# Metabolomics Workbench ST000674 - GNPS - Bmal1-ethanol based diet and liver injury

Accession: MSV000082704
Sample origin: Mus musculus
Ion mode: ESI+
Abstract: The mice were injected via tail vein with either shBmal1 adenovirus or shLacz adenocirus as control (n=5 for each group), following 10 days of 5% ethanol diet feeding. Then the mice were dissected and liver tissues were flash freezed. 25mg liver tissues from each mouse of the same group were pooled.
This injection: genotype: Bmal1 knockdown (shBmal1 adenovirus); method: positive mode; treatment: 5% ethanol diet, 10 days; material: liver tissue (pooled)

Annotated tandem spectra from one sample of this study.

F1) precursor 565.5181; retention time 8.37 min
565.520	100	C36H69O4+ precursor
519.478	60	C34H63O3+ loss of C2H6O
239.234	11
270.229	11
269.224	10
297.240	10
501.462	8
281.251	6
283.205	5
263.234	5
245.226	4	C18H29+
223.210	3
310.309	3
251.200	3	C16H27O2+
205.191	2
97.100	2
93.073	2
282.279	2
137.132	2
265.261	2
123.114	2
121.098	1
Call: Ion formula C36H69O4+; adduct and structure open. This ion alone may not settle the call.

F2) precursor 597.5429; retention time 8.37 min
579.534	100	C37H71O4+ loss of H2O
597.546	21	C37H73O5+ precursor
341.304	13	C21H41O3+
313.273	12	C19H37O3+
549.544	6
254.247	3
255.250	2
Call: Likely formula C37H72O5 ([M+H]+, ion C37H73O5+). Likely class: Glycerolipids.

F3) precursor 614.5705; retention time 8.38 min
579.533	100	C37H71O4+ loss of H2O + NH3
341.305	27	C21H41O3+
313.274	25	C19H37O3+
614.571	11	C37H76NO5+ precursor
597.546	5	C37H73O5+ loss of NH3
Call: diacylglycerol; DG 16:0_18:0; C37H72O5; [M+NH4]+.

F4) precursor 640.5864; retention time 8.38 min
605.547	100	C39H73O4+ loss of H2O + NH3
341.304	71	C21H41O3+
339.288	70	C21H39O3+
640.585	13	C39H78NO5+ precursor
623.559	13	C39H75O5+ loss of NH3
367.321	10	C23H43O3+
313.274	9	C19H37O3+
265.252	4
267.268	2
285.279	2
Call: Fragments are those of a diacylglycerol. Mass fits DG 18:0_18:1, C39H74O5, as [M+NH4]+.

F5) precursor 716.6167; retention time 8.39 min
716.617	100	C45H82NO5+ precursor
699.591	94	C45H79O5+ loss of NH3
681.581	81	C45H77O4+ loss of H2O + NH3
339.288	43	C21H39O3+
417.337	33	C27H45O3+
343.300	13	C24H39O+
367.321	11	C23H43O3+
575.503	7	C37H67O4+
389.304	7	C25H41O3+
315.267	3
399.324	2
325.288	2
265.252	2
Call: Fragments are those of a diacylglycerol. Mass fits DG 18:1_24:4, C45H78O5, as [M+NH4]+. Chain lengths come from the fragments; sn-positions and double-bond positions are open.
